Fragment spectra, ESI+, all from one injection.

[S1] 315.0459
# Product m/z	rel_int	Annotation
271.057	1.00	C13H12NaO5+ (CO2 lost)
253.047	0.71	C13H10NaO4+ (CH2O3 lost)
225.039	0.08	C10H9O6+ (C4H3NaO lost)
233.990	0.07
225.958	0.07
214.966	0.07
269.199	0.04
Interpretation: Likely formula C14H12O7 ([M+Na]+, ion C14H12NaO7+). This ion alone may not settle the call. Eluted at 0.7 min.

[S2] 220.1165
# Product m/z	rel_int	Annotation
90.055	1.00	C3H8NO2+
124.075	0.40	C7H10NO+ (C2H8O4 lost)
72.044	0.34	C3H6NO+
57.070	0.29	C4H9+
85.064	0.22	C5H9O+
43.017	0.19	C2H3O+
98.023	0.18	C4H4NO2+
202.106	0.15	C9H16NO4+ (H2O lost)
113.059	0.14	C6H9O2+
45.033	0.13	C2H5O+
116.034	0.13	C4H6NO3+ from *C(=O)NCCC(=O)O
184.096	0.13	C9H14NO3+ (2 H2O lost)
103.075	0.09	C5H11O2+ from *C(O)C(C)(C)CO
67.054	0.09	C5H7+
70.027	0.08	C3H4NO+
69.070	0.06	C5H9+
142.085	0.06	C7H12NO2+ (C2H6O3 lost)
116.983	0.06
166.084	0.05
88.037	0.05
41.039	0.05	C3H5+
100.037	0.05
Interpretation: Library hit: pantothenic acid; C9H17NO5; [M+H]+; CC(C)(CO)C(O)C(=O)NCCC(=O)O. A positional isomer or stereoisomer could give the same spectrum. Eluted at 0.5 min.

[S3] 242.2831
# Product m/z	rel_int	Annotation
242.283	1.00	C16H36N+ (precursor)
57.070	0.13	C4H9+
71.084	0.13	C5H11+
85.101	0.06	C6H13+
141.160	0.03
77.038	0.02
43.054	0.01	C3H7+
69.070	0.01	C5H9+
156.083	0.01
41.039	0.01	C3H5+
60.043	0.01
Interpretation: The ion is C16H36N+. Eluted at 2.6 min.

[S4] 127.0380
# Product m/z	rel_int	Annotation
43.017	1.00	C2H3O+ (C4H4O2 lost)
68.996	0.85	C3HO2+ (C3H6O lost)
127.038	0.52	C6H7O3+ (precursor)
53.038	0.36	C4H5+ (C2H2O3 lost)
55.933	0.27
71.049	0.22	C4H7O+ (C2O2 lost)
65.038	0.20	C5H5+ (CH2O3 lost)
81.032	0.19	C5H5O+ (CH2O2 lost)
67.017	0.19	C4H3O+ (C2H4O2 lost)
57.033	0.16	C3H5O+ (C3H2O2 lost)
85.028	0.15	C4H5O2+ (C2H2O lost)
56.963	0.11
109.027	0.11	C6H5O2+ (H2O lost)
87.008	0.11	C3H3O3+ (C3H4 lost)
99.043	0.07	C5H7O2+ (CO lost)
109.066	0.05
76.999	0.04
Interpretation: The ion is C6H7O3+. Eluted at 0.8 min.

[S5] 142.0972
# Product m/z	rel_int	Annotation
59.060	1.00	C2H7N2+ (C4H5NO lost)
60.044	0.51	C2H6NO+ (C4H6N2 lost)
43.017	0.21	C2H3O+ (C4H9N3 lost)
101.071	0.19	C4H9N2O+ (C2H3N lost)
142.098	0.12	C6H12N3O+ (precursor)
42.033	0.09	C2H4N+
100.087	0.06	C4H10N3+ (C2H2O lost)
100.049	0.05	C3H6N3O+ (C3H6 lost)
Interpretation: Likely formula C6H11N3O ([M+H]+, ion C6H12N3O+). Eluted at 2.9 min.

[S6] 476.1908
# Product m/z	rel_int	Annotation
458.181	1.00	C25H24N5O4+ (H2O lost)
440.171	0.79	C25H22N5O3+ (2 H2O lost)
213.101	0.61	C13H13N2O+
476.191	0.17	C25H26N5O5+ (precursor)
228.077	0.06	C12H10N3O2+
185.107	0.05	C12H13N2+
Interpretation: Likely formula C25H25N5O5 ([M+H]+, ion C25H26N5O5+). Eluted at 2.5 min.
Possible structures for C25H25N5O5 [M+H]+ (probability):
- CC1(C)NC2N(C1=O)c1ccccc1C2(O)CC1C(=O)NC(C)(O)c2nc3ccccc3c(=O)n21 (in silico) (0.19)
- other (0.81)

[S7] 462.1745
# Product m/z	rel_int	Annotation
426.154	1.00	C24H20N5O3+ (2 H2O lost)
199.086	0.87	C12H11N2O+
228.076	0.43	C12H10N3O2+
444.164	0.33	C24H22N5O4+ (H2O lost)
199.203	0.04
Interpretation: Likely formula C24H23N5O5 ([M+H]+, ion C24H24N5O5+). Eluted at 2.4 min.
Possible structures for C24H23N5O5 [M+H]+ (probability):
- 3-hydroxyfumiquinazoline a, CC1NC2N(C1=O)c1ccccc1C2(O)CC1C(=O)NC(C)(O)c2nc3ccccc3c(=O)n21 (0.18)
- other (0.82)

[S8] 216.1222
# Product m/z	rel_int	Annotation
142.049	1.00	C6H8NO3+ (C4H10O lost)
198.112	0.99	C10H16NO3+ (H2O lost)
216.123	0.60	C10H18NO4+ (precursor)
130.048	0.29	C5H8NO3+ (C5H10O lost)
114.053	0.27	C5H8NO2+
84.045	0.15	C4H6NO+
68.048	0.07	C4H6N+
99.043	0.06	C5H7O2+
69.068	0.05	C5H9+
133.990	0.05
70.065	0.05	C4H8N+
199.111	0.03
Interpretation: Likely formula C10H17NO4 ([M+H]+, ion C10H18NO4+). Eluted at 0.6 min.
Possible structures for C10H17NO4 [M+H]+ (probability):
- CC(C)(O)CCN1C(=O)CCC1C(=O)O (0.24)
- 1-(5-hydroxypentyl)-5-oxopyrrolidine-2-carboxylic acid, O=C(O)C1CCC(=O)N1CCCCCO (0.06)
- other (0.70)

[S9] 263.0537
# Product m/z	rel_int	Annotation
263.054	1.00	C13H11O6+ (precursor)
179.034	0.87	C9H7O4+ (C4H4O2 lost)
221.044	0.81	C11H9O5+ (C2H2O lost)
151.038	0.40	C8H7O3+
85.028	0.32	C4H5O2+
193.048	0.17	C10H9O4+ (C3H2O2 lost)
43.017	0.12	C2H3O+
235.057	0.11	C12H11O5+ (CO lost)
198.983	0.10
123.041	0.04
217.048	0.04	C12H9O4+ (CH2O2 lost)
245.042	0.04	C13H9O5+ (H2O lost)
165.047	0.04
177.016	0.04	C9H5O4+ (C4H6O2 lost)
205.016	0.03
Interpretation: Likely formula C13H10O6 ([M+H]+, ion C13H11O6+). Eluted at 1.0 min.
Possible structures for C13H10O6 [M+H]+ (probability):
- CC1=CC(=O)C(=Cc2c(O)cc(C)oc2=O)C(=O)O1 (0.34)
- Erubescenschromone A, CC1=CC(=O)C2(COc3cc(O)c(O)cc3C2=O)O1 (0.06)
- other (0.60)

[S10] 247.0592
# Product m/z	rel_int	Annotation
219.065	1.00	C12H11O4+ (CO lost)
247.059	0.87	C13H11O5+ (precursor)
191.069	0.61	C11H11O3+ (C2O2 lost)
229.048	0.12	C13H9O4+ (H2O lost)
201.056	0.07	C12H9O3+ (CH2O2 lost)
173.059	0.06	C11H9O2+ (C2H2O3 lost)
163.074	0.06	C10H11O2+ (C3O3 lost)
69.033	0.05	C4H5O+
175.075	0.05	C11H11O2+ (C2O3 lost)
135.080	0.04
Interpretation: The ion is C13H11O5+. Eluted at 1.6 min.

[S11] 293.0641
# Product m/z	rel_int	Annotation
117.070	1.00	C9H9+
105.033	0.75	C7H5O+
115.053	0.74	C9H7+
173.059	0.74	C11H9O2+
91.053	0.57	C7H7+
145.064	0.55	C10H9O+
201.053	0.35	C12H9O3+ (C2H4O4 lost)
229.049	0.26	C13H9O4+ (CH2O2 + H2O lost)
93.032	0.25	C6H5O+
133.027	0.18	C8H5O2+
203.070	0.15	C12H11O3+ (C2H2O4 lost)
77.037	0.15	C6H5+
127.054	0.13	C10H7+
79.053	0.12	C6H7+
129.071	0.11	C10H9+
155.009	0.09
103.053	0.09	C8H7+
82.052	0.09
121.062	0.09
157.062	0.08	C11H9O+
128.059	0.07
109.027	0.07	C6H5O2+
Interpretation: Likely formula C14H12O7 ([M+H]+, ion C14H13O7+). Eluted at 0.6 min.

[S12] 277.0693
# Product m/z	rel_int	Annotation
128.062	1.00
91.053	0.65	C7H7+
157.065	0.55	C11H9O+
135.044	0.52	C8H7O2+
119.084	0.50
185.061	0.48	C12H9O2+ (C2H4O4 lost)
129.069	0.45	C10H9+
191.034	0.45	C10H7O4+ (C4H6O2 lost)
175.075	0.43	C11H11O2+
141.066	0.38
160.051	0.36
97.028	0.32	C5H5O2+
213.050	0.27
115.052	0.27	C9H7+
107.050	0.26	C7H7O+
127.053	0.24	C10H7+
67.018	0.23	C4H3O+
116.062	0.23
69.033	0.19	C4H5O+
161.058	0.18	C10H9O2+
41.038	0.17	C3H5+
40.968	0.17
Interpretation: Formula C14H12O6 ([M+H]+), rings plus double bonds: 9. No structure assigned. Eluted at 0.9 min.

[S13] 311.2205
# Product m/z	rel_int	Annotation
275.199	1.00	C18H27O2+ (2 H2O lost)
311.219	0.65	C18H31O4+ (precursor)
109.101	0.62	C8H13+
293.174	0.56
81.069	0.51	C6H9+
95.085	0.48	C7H11+
141.054	0.46	C7H9O3+
165.163	0.45	C12H21+
229.194	0.45	C17H25+ (CH6O4 lost)
293.210	0.35	C18H29O3+ (H2O lost)
183.173	0.28	C12H23O+
183.065	0.24	C9H11O4+
189.162	0.22	C14H21+
257.189	0.21	C18H25O+ (3 H2O lost)
191.179	0.19	C14H23+
123.118	0.18	C9H15+
67.054	0.17	C5H7+
57.069	0.17	C4H9+
83.085	0.16	C6H11+
247.205	0.16	C17H27O+ (CH2O2 + H2O lost)
205.120	0.16
121.100	0.16	C9H13+
Interpretation: The ion is C18H31O4+. Eluted at 2.6 min.
Possible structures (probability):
- CCCCCC1CCCCCC(O)CC(O)C(O)C=CC(=O)O1 as [M+H-H2O]+ (0.07)
- CCCCCC1CCCCCC(O)CC(=O)CC=CC(=O)O1 as [M+H]+ (in silico) (0.05)
- other (0.88)

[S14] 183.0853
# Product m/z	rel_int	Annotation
69.033	1.00	C4H5O+
57.033	0.45	C3H5O+
85.028	0.41	C4H5O2+ (C2H10O4 lost)
83.047	0.30	C5H7O+
55.054	0.27	C4H7+
43.017	0.25	C2H3O+
97.968	0.22
45.033	0.20	C2H5O+
61.027	0.19	C2H5O2+
41.038	0.17	C3H5+
56.942	0.16
43.053	0.11	C3H7+
59.048	0.09	C3H7O+
99.043	0.07	C5H7O2+ (CH8O4 lost)
98.974	0.07
111.043	0.07
87.044	0.06	C4H7O2+ (C2H8O4 lost)
81.032	0.05	C5H5O+
53.038	0.05	C4H5+
56.966	0.05
100.931	0.05
109.037	0.05
Interpretation: Level 3: C6H14O6 | [M+H]+ | Mannitol or isomer | OCC(O)C(O)C(O)C(O)CO. Eluted at 0.4 min.

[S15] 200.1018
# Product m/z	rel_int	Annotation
44.048	1.00	C2H6N+
87.044	0.82	C4H7O2+
154.098	0.75	C7H12N3O+ (CH2O2 lost)
114.064	0.61	C4H8N3O+ (C4H6O2 lost)
45.033	0.40	C2H5O+
43.017	0.38	C2H3O+
182.090	0.37	C8H12N3O2+ (H2O lost)
111.054	0.22	C5H7N2O+ (C3H7NO2 lost)
137.071	0.15	C7H9N2O+ (CH5NO2 lost)
130.974	0.12
84.081	0.11	C5H10N+
71.070	0.11
158.092	0.10	C6H12N3O2+ (C2H2O lost)
136.078	0.10
200.102	0.10	C8H14N3O3+ (precursor)
85.028	0.09	C4H5O2+
86.072	0.08	C3H8N3+
86.060	0.08	C4H8NO+
84.961	0.08
109.074	0.06
146.059	0.06
94.064	0.06	C6H8N+
Interpretation: Ion formula probably C8H14N3O3+. Eluted at 0.4 min.

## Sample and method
Source: Penicillium atrosanguineum
Mass spectrometer: 6545 Q-TOF LC/MS
Preparation in this study: Cultures grown 11 days at 25 C, extracted with methanol or diluted in acetonitrile, analysed by LC-MS on an Agilent 6545 Q-TOF.
Medium: PDB Difco
Genotype: wild type
Strain: 34669
Extract: methanol 1:1
Time: 11 days
Title: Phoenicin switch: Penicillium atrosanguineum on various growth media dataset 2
